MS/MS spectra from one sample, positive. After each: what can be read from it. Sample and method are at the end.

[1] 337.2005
30-100%: 319.190 [C19H27O4+]
5-30%: 137.096 [C9H13O+] 159.117 [C12H15+] 187.112 [C13H15O+] 205.122 [C13H17O2+] 227.179 [C17H23+] 233.118 [C14H17O3+] 245.190 [C17H25O+] 251.127 [C14H19O4+] 255.174 [C18H23O+] 273.185 [C18H25O2+] 301.180 [C19H25O3+] 337.198 [C19H29O5+ precursor]
0-5%: 81.071 [C6H9+] 95.086 [C7H11+] 107.086 [C8H11+] 167.107 [C10H15O2+] 177.128 [C12H17O+]
Assignment: Likely formula C19H28O5 ([M+H]+, ion C19H29O5+). tR 309 s.

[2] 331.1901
30-100%: 203.107 [C13H15O2+] 267.174 [C19H23O+] 285.185 [C19H25O2+] 331.190 [C20H27O4+ precursor]
5-30%: 81.070 [C6H9+] 85.102 [C6H13+] 95.086 [C7H11+] 107.086 [C8H11+] 113.097 [C7H13O+] 121.101 [C9H13+] 161.060 [C10H9O2+] 187.111 [C13H15O+] 225.127 [C16H17O+] 239.180 [C18H23+] 277.217 289.144 [C17H21O4+] 295.227 313.179
Assignment: Ion formula C20H27O4+; adduct and structure open. Class: Prenol lipids. tR 317 s.

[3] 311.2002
30-100%: 145.101 [C11H13+] 236.156 [C18H20+•] 251.180 [C19H23+] 311.200 [C21H27O2+ precursor]
5-30%: 93.070 [C7H9+] 95.086 [C7H11+] 107.086 [C8H11+] 119.086 [C9H11+] 195.117 [C15H15+] 209.133 [C16H17+] 275.200 293.211
0-5%: 81.071 [C6H9+] 109.102 [C8H13+] 131.085 [C10H11+] 157.101 [C12H13+] 181.101 [C14H13+] 283.133
Assignment: Ion formula C21H27O2+; adduct and structure open. tR 315 s.
Ranked candidates: Methyl 7,15-dihydroxydehydroabietate, COC(=O)C1(C)CCCC2(C)c3ccc(C(C)(C)O)cc3C(O)CC12 as [M+H-2H2O]+: 0.19; COC(=O)C1(C)CCCC2(C)C1=CC(O)c1cc(C(C)C)ccc12 as [M+H-H2O]+: 0.17; not listed: 0.64

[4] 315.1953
30-100%: 251.179 [C19H23+] 269.190 [C19H25O+] 315.195 [C20H27O3+ precursor]
5-30%: 147.081 [C10H11O+] 159.117 [C12H15+] 171.117 [C13H15+] 185.132 [C14H17+] 187.112 [C13H15O+] 195.117 [C15H15+] 197.133 [C15H17+] 211.148 [C16H19+] 213.128 [C15H17O+] 213.163 241.195 [C18H25+] 257.154 [C17H21O2+] 259.169 [C17H23O2+] 287.200 297.185 [C20H25O2+]
Assignment: Ion formula C20H27O3+; adduct and structure open. Class: Prenol lipids. tR 312 s.

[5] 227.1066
30-100%: 117.070 [C9H9+] 149.060 [C9H9O2+] 227.107 [C15H15O2+ precursor]
5-30%: 91.055 [C7H7+] 103.055 [C8H7+] 105.070 [C8H9+] 121.065 [C8H9O+] 123.044 [C7H7O2+] 129.070 [C10H9+] 131.086 [C10H11+] 135.044 [C8H7O2+] 143.086 [C11H11+] 167.086 [C13H11+] 194.072 [C14H10O+•] 195.081 [C14H11O+] 212.083 [C14H12O2+•]
0-5%: 97.101 167.071
Assignment: Ion formula C15H15O2+; adduct and structure open. tR 317 s.

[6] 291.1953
30-100%: 245.189 273.185 [C18H25O2+] 291.195 [C18H27O3+ precursor]
5-30%: 81.070 [C6H9+] 95.086 [C7H11+] 105.070 [C8H9+] 107.049 [C7H7O+] 109.102 [C8H13+] 135.081 [C9H11O+] 137.096 [C9H13O+] 145.101 [C11H13+] 151.112 [C10H15O+] 163.112 [C11H15O+] 171.117 [C13H15+] 175.112 [C12H15O+] 193.123 [C12H17O2+] 227.180 [C17H23+] 255.174 [C18H23O+]
Assignment: Ion formula C18H27O3+; adduct and structure open. tR 313 s.

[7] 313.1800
30-100%: 313.180 [C20H25O3+ precursor]
5-30%: 93.071 [C7H9+] 95.086 [C7H11+] 107.086 [C8H11+] 147.081 [C10H11O+] 161.096 [C11H13O+] 211.148 [C16H19+] 253.159 [C18H21O+] 267.174 [C19H23O+] 277.216
0-5%: 81.071 [C6H9+] 109.102 [C8H13+] 121.101 [C9H13+] 173.096 [C12H13O+] 185.097 [C13H13O+] 211.112 [C15H15O+] 225.127 [C16H17O+] 285.185 [C19H25O2+]
Assignment: Ion formula C20H25O3+; adduct and structure open. tR 321 s.

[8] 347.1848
30-100%: 179.070 [C10H11O3+] 301.180 [C19H25O3+] 347.184 [C20H27O5+ precursor]
5-30%: 107.086 [C8H11+] 123.044 [C7H7O2+] 195.102 [C11H15O3+] 213.127 [C15H17O+] 215.107 [C14H15O2+] 231.139 [C15H19O2+] 283.169 329.173
0-5%: 109.029 [C6H5O2+] 121.102 [C9H13+] 185.133 [C14H17+] 187.112 [C13H15O+] 229.123 [C15H17O2+] 255.174 [C18H23O+] 329.212
Assignment: Likely formula C20H26O5 ([M+H]+, ion C20H27O5+). tR 312 s.

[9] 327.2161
30-100%: 273.185 [C18H25O2+] 291.195 [C18H27O3+] 309.206 [C18H29O4+]
5-30%: 81.071 [C6H9+] 93.070 [C7H9+] 95.086 [C7H11+] 107.086 [C8H11+] 109.102 [C8H13+] 119.086 [C9H11+] 121.101 [C9H13+] 125.096 [C8H13O+] 137.096 [C9H13O+] 151.112 [C10H15O+] 175.097 [C8H15O4+] 193.122 [C12H17O2+] 207.138 [C13H19O2+] 245.190 [C17H25O+] 263.201 [C17H27O2+]
Assignment: Likely formula C18H30O5 ([M+H]+, ion C18H31O5+). tR 314 s.

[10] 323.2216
30-100%: 109.102 [C8H13+] 241.195 [C18H25+] 259.206 [C18H27O+] 277.216 [C18H29O2+] 287.200 [C19H27O2+] 305.211 [C19H29O3+]
5-30%: 95.086 [C7H11+] 107.086 [C8H11+] 121.101 [C9H13+] 123.117 [C9H15+] 133.101 [C10H13+] 149.132 [C11H17+] 173.133 [C13H17+] 185.132 199.148 217.195 [C16H25+] 305.176 323.220 [C19H31O4+ precursor]
Assignment: Level 3: related to the [M+H]+ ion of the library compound, C=CC1(C)CC(O)C2(CCC3C(C)(C(=O)O)CCCC3(C)C2=O)C1, with -C (-12.0000 Da). Ion C19H31O4+, neutral C19H30O4. The scaffold is a hypothesis. tR 314 s.

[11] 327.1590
30-100%: 223.112 [C16H15O+] 281.154 [C19H21O2+] 299.164 [C19H23O3+] 327.159 [C20H23O4+ precursor]
5-30%: 195.117 [C15H15+] 225.127 [C16H17O+] 263.143 [C19H19O+] 283.169 [C19H23O2+] 291.196
0-5%: 93.070 95.086 107.086 123.081 137.060 193.122 [C12H17O2+] 208.088 241.123 273.185
Assignment: Ion formula C20H23O4+; adduct and structure open. tR 303 s.

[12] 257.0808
30-100%: 153.018 [C7H5O4+] 257.081 [C15H13O4+ precursor]
5-30%: 131.049 [C9H7O+]
0-5%: 103.055 [C8H7+] 107.050 [C7H7O+] 151.039 [C8H7O3+] 171.029 173.060 [C11H9O2+] 179.034 [C9H7O4+] 191.070 [C11H11O3+] 215.070 [C13H11O3+]
Assignment: C15H12O4, seen as [M+H]+. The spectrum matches Pinocembrin, O=C1CC(c2ccccc2)Oc2cc(O)cc(O)c21 (MSI level 2). A positional isomer or stereoisomer could give the same spectrum. Compound class: Flavonoids. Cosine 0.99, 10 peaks. tR 318 s.

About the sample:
Species: Mus musculus
MS platform: Q Exactive
This injection: extract: methanol-water (4:1); material: feces; method: C18 reverse phase, ESI positive, Q Exactive, microflow
Dataset: 09182020 Mouse diet study microflow
Tags: feeding study, iron overload, iron deficiency, metals, iron
Repository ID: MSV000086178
